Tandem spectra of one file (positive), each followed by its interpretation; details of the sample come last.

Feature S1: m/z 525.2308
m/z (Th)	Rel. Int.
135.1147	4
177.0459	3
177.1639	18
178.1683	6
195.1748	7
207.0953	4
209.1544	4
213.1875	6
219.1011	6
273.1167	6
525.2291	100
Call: Ion C24H38NaO11+, likely [M+Na]+ of C24H38O11; structure open. Likely class: Fatty Acyls. This ion alone may not settle the call. Confidence 0.92. RT = 3.4 min.
Fragment ions: 177.1639 C13H21+; 195.1748 C13H23O+; 219.1011 C13H15O3+; 273.1167 C9H21O9+; 525.2291 precursor

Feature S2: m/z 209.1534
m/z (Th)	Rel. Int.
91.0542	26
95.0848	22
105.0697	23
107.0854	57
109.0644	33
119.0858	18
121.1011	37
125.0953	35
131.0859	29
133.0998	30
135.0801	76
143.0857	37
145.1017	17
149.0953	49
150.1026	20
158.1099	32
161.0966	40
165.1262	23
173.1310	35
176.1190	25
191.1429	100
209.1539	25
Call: Composition C13H21O2+; not identified further. Confidence 1.00. RT = 4.1 min.
Fragment ions: 91.0542 C7H7+; 95.0848 C7H11+; 105.0697 C8H9+; 107.0854 C8H11+; 109.0644 C7H9O+; 119.0858 C9H11+ (loss of C4H10O2); 121.1011 C9H13+ (loss of C4H8O2); 125.0953 C8H13O+ (loss of C5H8O); 131.0859 C10H11+ (loss of C3H10O2); 135.0801 C9H11O+ (loss of C4H10O); 143.0857 C11H11+ (loss of C2H10O2); 145.1017 C11H13+ (loss of C2H8O2); 149.0953 C10H13O+ (loss of C3H8O); 150.1026 C10H14O+•; 161.0966 C11H13O+ (loss of C2H8O); 165.1262 C11H17O+ (loss of C2H4O); 173.1310 C13H17+ (loss of 2 H2O); 176.1190 C12H16O+•; 191.1429 C13H19O+ (loss of H2O); 209.1539 precursor

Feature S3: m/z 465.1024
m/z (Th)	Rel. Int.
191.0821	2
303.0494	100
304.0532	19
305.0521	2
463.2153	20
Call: Composition C21H21O12+; not identified further. Likely class: Flavonoids. Confidence 1.00. RT = 3.3 min.
Fragment ions: 303.0494 C15H11O7+

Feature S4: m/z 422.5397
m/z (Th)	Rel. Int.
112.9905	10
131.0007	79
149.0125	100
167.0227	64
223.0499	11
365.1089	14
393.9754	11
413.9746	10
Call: Unknown. RT = 4.9 min

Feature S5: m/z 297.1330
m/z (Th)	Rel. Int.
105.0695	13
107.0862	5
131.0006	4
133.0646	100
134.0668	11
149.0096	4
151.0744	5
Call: Ion C15H21O6+, likely [M+H]+ of C15H20O6; structure open. Confidence 0.92. RT = 5.5 min.
Fragment ions: 105.0695 C8H9+; 107.0862 C8H11+; 133.0646 C9H9O+; 151.0744 C9H11O2+

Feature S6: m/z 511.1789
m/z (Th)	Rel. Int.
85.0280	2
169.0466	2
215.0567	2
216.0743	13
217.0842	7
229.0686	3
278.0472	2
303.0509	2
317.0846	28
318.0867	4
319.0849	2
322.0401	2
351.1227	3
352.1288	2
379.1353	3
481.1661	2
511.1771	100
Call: Ion C22H32NaO12+, likely [M+Na]+ of C22H32O12; structure open. Likely class: Organooxygen compounds. Confidence 0.97. RT = 3.5 min.
Fragment ions: 85.0280 C4H5O2+; 169.0466 C6H10NaO4+; 216.0743 C11H13NaO3+•; 229.0686 C8H14NaO6+; 319.0849 C9H19O12+; 351.1227 C21H19O5+; 379.1353 C17H24NaO8+; 481.1661 C21H30NaO11+ (loss of CH2O); 511.1771 precursor

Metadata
Organism or sample type: Malus domestica
Acquired on: maXis
Sample: material: apple cider; strain: Ribston Pippin
Repository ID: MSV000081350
